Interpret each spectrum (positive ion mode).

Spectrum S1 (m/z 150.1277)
91.0538 [21.4] = C7H7+ (loss of C3H9N), 116.9658 [2.8], 119.0852 [33.1] = C9H11+ (loss of CH5N), 121.0281 [0.5], 122.0313 [3.2], 139.9818 [2.1], 150.1274 [100.0] = precursor
Composition C10H16N+; not identified further. RT 2.7 min.

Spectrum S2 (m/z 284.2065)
89.0593 [33.7] = C4H9O2+, 107.0700 [2.9], 133.0856 [62.9] = C6H13O3+, 151.0962 [9.1] = C6H15O4+, 177.1118 [12.8], 195.1222 [6.3] = C8H19O5+ (loss of C4H11NO), 239.1484 [100.0] = C10H23O6+ (loss of C2H7N), 266.0732 [1.3], 266.1035 [1.5]
Ion C12H30NO6+, likely [M+NH4]+ of C12H26O6; structure open. Class: Organooxygen compounds. RT 2.2 min.
Candidates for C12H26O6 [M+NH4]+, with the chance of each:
  3,6,9,12,15-Pentaoxaheptadecan-1-ol, CCOCCOCCOCCOCCOCCO (0.52)
  something else (0.48)

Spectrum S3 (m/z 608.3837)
50.9349 [1.4], 76.0594 [1.4], 87.0437 [15.4] = C4H7O2+, 88.8906 [1.7], 89.0593 [97.8] = C4H9O2+, 91.0734 [1.6], 96.9226 [1.5], 106.0318 [1.5], 107.0701 [7.5] = C4H11O3+, 131.0703 [6.6] = C6H11O3+, 133.0855 [100.0] = C6H13O3+, 174.8604 [1.4], 175.0963 [3.7], 177.1117 [22.8] = C8H17O4+, 247.9820 [1.6], 369.4368 [1.7], 445.5028 [2.6], 503.2109 [1.8], 542.3188 [2.0]
HO-PEG13-OH, OCCOCCOCCOCCOCCOCCOCCOCCOCCOCCOCCOCCOCCO; C26H54O14, [M+NH4]+. No standard was run. RT 4.1 min.
Candidates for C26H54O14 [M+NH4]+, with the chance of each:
  HO-PEG13-OH, OCCOCCOCCOCCOCCOCCOCCOCCOCCOCCOCCOCCOCCO (0.96)
  something else (0.04)

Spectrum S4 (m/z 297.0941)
103.0385 [0.8] = C4H7O3+, 181.0463 [0.9] = C7H10NaO4+, 195.0620 [0.6] = C8H12NaO4+, 207.0622 [0.7] = C9H12NaO4+ (loss of C3H6O3), 207.0977 [0.7] = C10H16NaO3+ (loss of C2H2O4), 209.0784 [1.2] = C9H14NaO4+ (loss of C3H4O3), 233.0798 [0.7], 235.0935 [11.2] = C11H16NaO4+ (loss of CH2O3), 237.0363 [0.6] = C9H10NaO6+ (loss of C3H8O), 237.0733 [1.6] = C10H14NaO5+ (loss of C2H4O2), 239.0520 [0.7] = C9H12NaO6+ (loss of C3H6O), 251.0890 [1.8] = C11H16NaO5+ (loss of CH2O2), 253.0669 [0.9] = C10H14NaO6+ (loss of C2H4O), 265.0663 [0.7], 279.0835 [13.0] = C12H16NaO6+ (loss of H2O), 279.1244 [0.6], 297.0937 [100.0] = precursor
Ion C12H18NaO7+, likely [M+Na]+ of C12H18O7; structure open. RT 2.3 min.

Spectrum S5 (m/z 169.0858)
81.0695 [1.1], 85.0644 [0.7], 95.0851 [0.6], 99.0437 [1.8] = C5H7O2+ (loss of C4H6O), 109.0644 [3.9] = C7H9O+ (loss of C2H4O2), 123.0802 [5.6] = C8H11O+ (loss of CH2O2), 127.0750 [39.0] = C7H11O2+ (loss of C2H2O), 133.0645 [0.5], 141.0907 [12.3] = C8H13O2+ (loss of CO), 151.0751 [18.7] = C9H11O2+ (loss of H2O), 169.0856 [100.0] = precursor
Ion C9H13O3+, likely [M+H]+ of C9H12O3; structure open. RT 2.8 min.
Candidates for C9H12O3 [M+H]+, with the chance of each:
  3-methyl-4,7-dioxooct-2-enal, CC(=O)CCC(=O)C(C)=CC=O (0.06)
  3-acetyl-4-methylhex-3-ene-2,5-dione, CC(=O)C(C)=C(C(C)=O)C(C)=O (0.05)
  4-acetylhept-3-ene-2,6-dione, CC(=O)C=C(CC(C)=O)C(C)=O (0.04)
  CC(=O)C1=C(C)OC2OCCC12 (0.04)
  something else (0.81)

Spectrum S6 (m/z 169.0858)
81.0695 [1.1], 85.0645 [0.7], 95.0852 [0.7], 99.0437 [1.9] = C5H7O2+ (loss of C4H6O), 109.0645 [4.1] = C7H9O+ (loss of C2H4O2), 111.0437 [0.7], 123.0802 [6.1] = C8H11O+ (loss of CH2O2), 127.0751 [40.3] = C7H11O2+ (loss of C2H2O), 133.0647 [0.6], 141.0908 [12.8] = C8H13O2+ (loss of CO), 151.0751 [19.0] = C9H11O2+ (loss of H2O), 169.0856 [100.0] = precursor
Ion C9H13O3+, likely [M+H]+ of C9H12O3; structure open. RT 2.7 min.
Candidates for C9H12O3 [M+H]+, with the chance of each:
  3-methyl-4,7-dioxooct-2-enal, CC(=O)CCC(=O)C(C)=CC=O (0.06)
  3-acetyl-4-methylhex-3-ene-2,5-dione, CC(=O)C(C)=C(C(C)=O)C(C)=O (0.05)
  4-acetylhept-3-ene-2,6-dione, CC(=O)C=C(CC(C)=O)C(C)=O (0.04)
  CC(=O)C1=C(C)OC2OCCC12 (0.04)
  something else (0.81)

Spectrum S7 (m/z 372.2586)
87.0436 [2.8], 89.0593 [64.4] = C4H9O2+, 103.0385 [1.4], 107.0700 [5.5] = C4H11O3+, 130.0854 [1.5], 131.0695 [1.6], 133.0856 [100.0] = C6H13O3+, 151.0960 [3.4], 153.1023 [1.3], 177.1117 [28.1] = C8H17O4+, 195.1232 [2.4], 221.1380 [3.1], 239.1491 [6.4] = C10H23O6+, 283.1750 [7.5] = C12H27O7+ (loss of C4H11NO), 327.2005 [42.1] = C14H31O8+ (loss of C2H7N), 354.1234 [1.5]
Ion C16H38NO8+, likely [M+NH4]+ of C16H34O8; structure open. Class: Organooxygen compounds. RT 2.8 min.
Candidates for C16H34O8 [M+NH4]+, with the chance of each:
  CCOCCOCCOCCOCCOCCOCCOCCO (0.20)
  something else (0.80)

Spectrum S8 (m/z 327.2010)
87.0437 [3.0], 89.0592 [100.0] = C4H9O2+, 107.0698 [8.1] = C4H11O3+, 133.0854 [88.0] = C6H13O3+, 149.1170 [1.5], 151.0963 [2.9], 169.0478 [1.7], 177.1116 [14.8] = C8H17O4+, 179.0678 [2.2], 197.0422 [1.5], 209.0795 [2.0], 211.0585 [1.7], 223.0587 [1.9], 239.1476 [2.2], 265.1035 [2.8], 267.0851 [1.8], 281.1012 [1.6], 283.1740 [2.9], 295.0768 [2.8], 309.0966 [6.9], 309.1328 [1.6], 327.2016 [4.1] = precursor
Composition C14H31O8+; not identified further. RT 2.9 min.

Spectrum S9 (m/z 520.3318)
87.0437 [7.8] = C4H7O2+, 89.0593 [89.6] = C4H9O2+, 107.0699 [7.1], 117.0906 [1.5], 130.0860 [1.3], 131.0699 [4.5] = C6H11O3+, 133.0856 [100.0] = C6H13O3+, 134.0885 [1.3], 149.1167 [1.1], 151.0959 [1.9], 175.0961 [2.9] = C8H15O4+, 177.1118 [23.8] = C8H17O4+, 221.1375 [2.6] = C10H21O5+, 239.1483 [1.1], 283.1747 [1.2], 503.3042 [1.1] = C22H47O12+ (loss of NH3)
[M+NH4]+ of undecaethylene glycol (C22H46O12); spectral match. OCCOCCOCCOCCOCCOCCOCCOCCOCCOCCOCCO. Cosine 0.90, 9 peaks. RT 3.8 min.

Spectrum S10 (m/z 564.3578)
73.0645 [1.1] = C4H9O+, 87.0437 [10.0] = C4H7O2+, 89.0592 [96.8] = C4H9O2+, 90.0624 [2.7], 107.0698 [6.7], 117.0906 [1.5] = C6H13O2+, 130.0858 [1.5], 131.0698 [5.4] = C6H11O3+, 133.0855 [100.0] = C6H13O3+, 134.0889 [3.6], 151.0962 [2.3], 175.0961 [3.2] = C8H15O4+, 177.1117 [22.5] = C8H17O4+, 178.1148 [1.4], 221.1380 [2.2] = C10H21O5+, 283.1754 [1.1]
Tentative: dodecaethylene glycol (C24H50O13, [M+NH4]+), OCCOCCOCCOCCOCCOCCOCCOCCOCCOCCOCCOCCO, or a close isomer. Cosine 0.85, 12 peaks. RT 4.0 min.

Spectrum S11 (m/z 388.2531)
87.0436 [3.3], 89.0592 [82.4] = C4H9O2+, 107.0698 [7.3] = C4H11O3+, 130.0856 [1.4], 131.0696 [2.4], 133.0855 [100.0] = C6H13O3+, 151.0961 [2.5], 175.0964 [1.1], 177.1116 [26.6] = C8H17O4+, 195.1221 [1.3], 221.1376 [1.7], 239.1476 [2.7], 283.1746 [2.6], 327.2010 [4.2] = C14H31O8+ (loss of C2H7NO), 371.2262 [11.3] = C16H35O9+ (loss of NH3)
Octaethylene glycol, OCCOCCOCCOCCOCCOCCOCCOCCO; C16H34O9, [M+NH4]+. No standard was run. RT 3.1 min.
Candidates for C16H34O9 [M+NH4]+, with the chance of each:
  Octaethylene glycol, OCCOCCOCCOCCOCCOCCOCCOCCO (0.90)
  something else (0.10)

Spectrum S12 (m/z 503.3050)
73.0644 [1.2], 87.0436 [9.3] = C4H7O2+, 89.0592 [100.0] = C4H9O2+, 107.0699 [8.7] = C4H11O3+, 130.0856 [2.0], 131.0701 [4.3] = C6H11O3+, 133.0854 [82.5] = C6H13O3+, 151.0958 [1.1], 165.0528 [1.0], 175.0968 [1.7] = C8H15O4+, 177.1114 [12.6] = C8H17O4+, 219.1389 [1.1], 347.7140 [1.1]
[M+H]+ of undecaethylene glycol (C22H46O12); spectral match. OCCOCCOCCOCCOCCOCCOCCOCCOCCOCCOCCO. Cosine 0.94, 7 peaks. RT 3.9 min.

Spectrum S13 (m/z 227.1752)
83.0852 [1.2], 100.1117 [66.3] = C6H14N+, 117.1384 [1.6], 139.0859 [0.7], 167.0701 [0.8], 181.0863 [0.8], 209.1645 [46.2] = C12H21N2O+ (loss of H2O), 227.1750 [100.0] = precursor
Composition C12H23N2O2+; not identified further. RT 2.5 min.

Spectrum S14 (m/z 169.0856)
81.0694 [2.7] = C6H9+ (loss of C3H4O3), 95.0487 [2.1] = C6H7O+ (loss of C3H6O2), 95.0849 [9.5] = C7H11+ (loss of C2H2O3), 99.0435 [1.2] = C5H7O2+ (loss of C4H6O), 99.0798 [1.4] = C6H11O+ (loss of C3H2O2), 105.0692 [1.9] = C8H9+ (loss of CH2O2 + H2O), 109.0643 [18.1] = C7H9O+ (loss of C2H4O2), 111.0434 [6.2] = C6H7O2+ (loss of C3H6O), 123.0437 [2.9] = C7H7O2+ (loss of C2H6O), 123.0799 [25.4] = C8H11O+ (loss of CH2O2), 125.0591 [1.8] = C7H9O2+ (loss of C2H4O), 125.0957 [1.2] = C8H13O+ (loss of CO2), 127.0379 [1.3] = C6H7O3+ (loss of C3H6), 127.0749 [16.4] = C7H11O2+ (loss of C2H2O), 133.0643 [2.2] = C9H9O+ (loss of 2 H2O), 137.0589 [1.1] = C8H9O2+ (loss of CH4O), 141.0539 [3.1] = C7H9O3+ (loss of C2H4), 141.0692 [1.2], 141.0904 [26.0] = C8H13O2+ (loss of CO), 151.0382 [1.8], 151.0748 [27.4] = C9H11O2+ (loss of H2O), 169.0857 [100.0] = precursor
Ion C9H13O3+, likely [M+H]+ of C9H12O3; structure open. RT 3.1 min.
Candidates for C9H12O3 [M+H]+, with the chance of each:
  3-methyl-2-(3-oxobutyl)-2H-furan-5-one, CC(=O)CCC1OC(=O)C=C1C (0.13)
  3,5-dimethyl-5-(2-oxopropyl)furan-2-one, CC(=O)CC1(C)C=C(C)C(=O)O1 (0.04)
  8-oxaspiro[4.5]decane-7,9-dione, O=C1CC2(CCCC2)CC(=O)O1 (0.03)
  something else (0.80)

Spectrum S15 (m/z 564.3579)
80.0737 [6.0], 87.0440 [18.8] = C4H7O2+, 89.0591 [75.9] = C4H9O2+, 94.0730 [5.5], 116.0590 [5.8], 133.0854 [100.0] = C6H13O3+, 172.8936 [6.9], 177.1123 [17.5] = C8H17O4+, 184.0727 [11.6] = C9H12O4+•, 196.0994 [6.0], 216.7627 [6.3], 276.1026 [5.8], 387.0273 [6.3], 432.1046 [7.0], 542.9758 [6.7]
dodecaethylene glycol, OCCOCCOCCOCCOCCOCCOCCOCCOCCOCCOCCOCCO; C24H50O13, [M+NH4]+. No standard was run. RT 3.8 min.
Candidates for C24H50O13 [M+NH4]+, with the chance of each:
  dodecaethylene glycol, OCCOCCOCCOCCOCCOCCOCCOCCOCCOCCOCCOCCO (0.93)
  something else (0.07)

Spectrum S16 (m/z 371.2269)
87.0436 [3.9], 89.0592 [100.0] = C4H9O2+, 107.0698 [8.2] = C4H11O3+, 130.0858 [1.9], 131.0698 [1.7], 133.0854 [89.0] = C6H13O3+, 149.1165 [1.3], 151.0958 [2.1], 177.1116 [15.4] = C8H17O4+, 239.1482 [1.2], 327.1993 [1.1], 339.0667 [1.0], 353.0831 [2.6], 353.1194 [2.2], 371.2245 [1.5] = precursor
Composition C16H35O9+; not identified further. Class: Organooxygen compounds. RT 3.1 min.

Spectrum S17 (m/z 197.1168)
93.0695 [1.4] = C7H9+, 107.0852 [6.1] = C8H11+ (loss of C3H6O3), 109.1006 [0.6] = C8H13+ (loss of C3H4O3), 119.0853 [1.1] = C9H11+ (loss of C2H6O3), 121.0645 [0.9] = C8H9O+ (loss of C3H8O2), 133.1009 [6.0] = C10H13+ (loss of CH2O2 + H2O), 135.1165 [23.1] = C10H15+ (loss of CH2O3), 137.0594 [1.3] = C8H9O2+ (loss of C3H8O), 137.0957 [2.6] = C9H13O+ (loss of C2H4O2), 151.0748 [0.9] = C9H11O2+ (loss of C2H6O), 151.1115 [2.8] = C10H15O+ (loss of CH2O2), 155.1064 [0.8], 161.0957 [10.7] = C11H13O+ (loss of 2 H2O), 179.0703 [1.4], 179.1063 [60.2] = C11H15O2+ (loss of H2O), 197.1168 [100.0] = precursor
Level 2: Loliolide | C11H16O3 | [M+H]+ | CC1(C)CC(O)CC2(C)OC(=O)C=C12. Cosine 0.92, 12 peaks. RT 3.9 min.

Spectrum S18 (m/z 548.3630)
73.0646 [1.6], 87.0437 [8.6] = C4H7O2+, 89.0593 [93.5] = C4H9O2+, 107.0698 [7.0] = C4H11O3+, 117.0904 [1.8], 130.0859 [1.3], 131.0699 [5.0] = C6H11O3+, 133.0856 [100.0] = C6H13O3+, 135.1013 [1.1], 151.0961 [2.5], 175.0965 [2.9], 177.1118 [25.7] = C8H17O4+, 184.0739 [1.3], 221.1387 [2.1], 239.1499 [1.9], 283.1740 [2.4], 327.2023 [1.1], 459.2829 [1.1], 503.3094 [1.7]
Ion C24H54NO12+, likely [M+NH4]+ of C24H50O12; structure open. RT 3.8 min.
Candidates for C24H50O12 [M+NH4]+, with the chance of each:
  CCOCCOCCOCCOCCOCCOCCOCCOCCOCCOCCOCCO (in silico) (0.13)
  something else (0.87)

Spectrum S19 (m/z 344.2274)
61.0666 [1.9], 76.9798 [1.8], 87.0437 [4.9] = C4H7O2+, 89.0592 [80.7] = C4H9O2+, 107.0697 [6.0] = C4H11O3+, 133.0854 [100.0] = C6H13O3+, 151.0951 [3.5], 164.1074 [2.0], 177.1114 [28.8] = C8H17O4+, 239.1476 [5.2] = C10H23O6+, 283.1741 [7.0] = C12H27O7+ (loss of C2H7NO), 295.1808 [1.9], 327.2008 [26.1] = C14H31O8+ (loss of NH3)
heptaethylene glycol, OCCOCCOCCOCCOCCOCCOCCO; C14H30O8, [M+NH4]+. No standard was run. Class: Organooxygen compounds. RT 2.9 min.
Candidates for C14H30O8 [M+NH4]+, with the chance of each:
  heptaethylene glycol, OCCOCCOCCOCCOCCOCCOCCO (0.96)
  something else (0.04)

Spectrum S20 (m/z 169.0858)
71.0492 [0.5], 79.0542 [0.5], 81.0695 [1.4] = C6H9+ (loss of C3H4O3), 85.0647 [0.6], 95.0490 [0.8], 95.0851 [1.5] = C7H11+ (loss of C2H2O3), 99.0436 [1.8] = C5H7O2+ (loss of C4H6O), 105.0695 [0.7], 109.0283 [0.6], 109.0644 [5.7] = C7H9O+ (loss of C2H4O2), 111.0440 [1.1], 123.0444 [1.0], 123.0801 [7.6] = C8H11O+ (loss of CH2O2), 127.0750 [35.5] = C7H11O2+ (loss of C2H2O), 133.0644 [0.9], 141.0544 [1.3], 141.0906 [12.2] = C8H13O2+ (loss of CO), 151.0386 [0.7], 151.0750 [20.7] = C9H11O2+ (loss of H2O), 155.0342 [1.0], 169.0856 [100.0] = precursor
Ion C9H13O3+, likely [M+H]+ of C9H12O3; structure open. RT 2.5 min.
Candidates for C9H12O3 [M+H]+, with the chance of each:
  3-methyl-4,7-dioxooct-2-enal, CC(=O)CCC(=O)C(C)=CC=O (0.06)
  3-acetyl-4-methylhex-3-ene-2,5-dione, CC(=O)C(C)=C(C(C)=O)C(C)=O (0.05)
  4-acetylhept-3-ene-2,6-dione, CC(=O)C=C(CC(C)=O)C(C)=O (0.04)
  CC(=O)C1=C(C)OC2OCCC12 (0.04)
  something else (0.81)

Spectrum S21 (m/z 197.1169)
93.0694 [1.1] = C7H9+, 107.0851 [6.1] = C8H11+ (loss of C3H6O3), 109.0643 [0.8] = C7H9O+ (loss of C4H8O2), 109.1007 [0.7] = C8H13+ (loss of C3H4O3), 119.0853 [0.8] = C9H11+ (loss of C2H6O3), 121.0645 [1.1] = C8H9O+ (loss of C3H8O2), 123.0437 [0.6] = C7H7O2+ (loss of C4H10O), 133.1009 [5.9] = C10H13+ (loss of CH2O2 + H2O), 135.1165 [23.7] = C10H15+ (loss of CH2O3), 137.0594 [1.4] = C8H9O2+ (loss of C3H8O), 137.0957 [2.9] = C9H13O+ (loss of C2H4O2), 151.0752 [1.5] = C9H11O2+ (loss of C2H6O), 151.1114 [2.3] = C10H15O+ (loss of CH2O2), 155.1060 [0.9], 161.0957 [10.6] = C11H13O+ (loss of 2 H2O), 165.0545 [0.7], 179.0702 [1.6], 179.1063 [60.3] = C11H15O2+ (loss of H2O), 197.1169 [100.0] = precursor
C11H16O3, seen as [M+H]+. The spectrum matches Loliolide, CC1(C)CC(O)CC2(C)OC(=O)C=C12 (MSI level 2). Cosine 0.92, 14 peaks. RT 3.9 min.

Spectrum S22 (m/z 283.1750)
87.0438 [2.2] = C4H7O2+, 89.0594 [100.0] = C4H9O2+, 107.0700 [7.8], 130.0861 [1.8], 133.0857 [72.1] = C6H13O3+, 151.0961 [3.1] = C6H15O4+, 177.1119 [12.4] = C8H17O4+, 195.1225 [2.9] = C8H19O5+ (loss of C4H8O2), 237.0734 [1.3], 239.1486 [3.6] = C10H23O6+ (loss of C2H4O), 265.0686 [2.0], 265.1049 [1.9], 283.1754 [7.7] = precursor
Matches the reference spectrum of Hexaethylene glycol. Formula C12H26O7, ion [M+H]+, structure C(COCCO)OCCOCCOCCOCCO. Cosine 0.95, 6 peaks. RT 2.6 min.

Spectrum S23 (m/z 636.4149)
73.0645 [1.2], 87.0435 [11.8] = C4H7O2+, 89.0592 [97.1] = C4H9O2+, 90.0625 [2.0], 107.0699 [6.8] = C4H11O3+, 117.0902 [1.9], 130.0860 [2.0], 131.0697 [5.8] = C6H11O3+, 133.0854 [100.0] = C6H13O3+, 134.0889 [4.7], 149.1166 [1.2], 151.0965 [2.0], 175.0957 [2.9], 177.1115 [20.7] = C8H17O4+, 178.1152 [1.4], 221.1375 [1.6], 239.1496 [1.2]
Ion C28H62NO14+, likely [M+NH4]+ of C28H58O14; structure open. RT 4.2 min.
Candidates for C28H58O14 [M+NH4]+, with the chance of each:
  CCOCCOCCOCCOCCOCCOCCOCCOCCOCCOCCOCCOCCOCCO (0.19)
  OCCOCCOCCOCCOCCOCCOCCCCOCCOCCOCCOCCOCCOCCO (in silico) (0.13)
  something else (0.68)

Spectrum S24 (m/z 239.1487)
87.0438 [1.9], 89.0593 [100.0] = C4H9O2+, 107.0699 [9.0] = C4H11O3+, 130.0861 [1.8], 133.0855 [60.5] = C6H13O3+, 151.0960 [7.9] = C6H15O4+ (loss of C4H8O2), 175.0751 [1.8], 177.0891 [1.9], 177.1116 [6.2] = C8H17O4+ (loss of C2H6O2), 179.0696 [2.3], 181.0465 [1.8], 193.0854 [3.3], 195.0621 [1.7], 195.1221 [4.6] = C8H19O5+ (loss of C2H4O), 221.0785 [7.0], 221.1178 [1.1], 221.1543 [1.3], 239.1473 [11.6] = precursor
Composition C10H23O6+; not identified further. Class: Organooxygen compounds. May be an in-source fragment. RT 2.2 min.

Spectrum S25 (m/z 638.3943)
87.0435 [9.0] = C4H7O2+, 89.0593 [75.8] = C4H9O2+, 99.0436 [2.7], 101.0593 [11.2] = C5H9O2+, 107.0696 [6.5] = C4H11O3+, 127.0749 [2.2], 130.0865 [1.8], 131.0698 [5.5] = C6H11O3+, 133.0856 [100.0] = C6H13O3+, 145.0856 [12.7] = C7H13O3+, 151.0961 [2.9], 171.1016 [2.6], 175.0956 [1.9], 177.1118 [28.0] = C8H17O4+, 184.0733 [1.9], 189.1118 [2.2], 195.1221 [2.6], 215.1279 [1.9], 221.1395 [2.8], 239.1494 [1.3], 284.2464 [1.2], 444.1228 [1.1]
Ion C27H60NO15+, likely [M+NH4]+ of C27H56O15; structure open. RT 3.9 min.
Candidates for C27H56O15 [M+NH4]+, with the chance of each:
  OCCOCCOCCOCCOCCOCCOCCOCCOCCOCCOCCOCOCCOCCO (0.11)
  OCCOCCOCCOCCOCCOCCOCC(O)COCCOCCOCCOCCOCCOCCO (in silico) (0.10)
  something else (0.79)

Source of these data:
Source given for the study: environmental samples
Mass spectrometer: LTQ Orbitrap Elite
Sample metadata: material: sea spray aerosol on filter
Dataset: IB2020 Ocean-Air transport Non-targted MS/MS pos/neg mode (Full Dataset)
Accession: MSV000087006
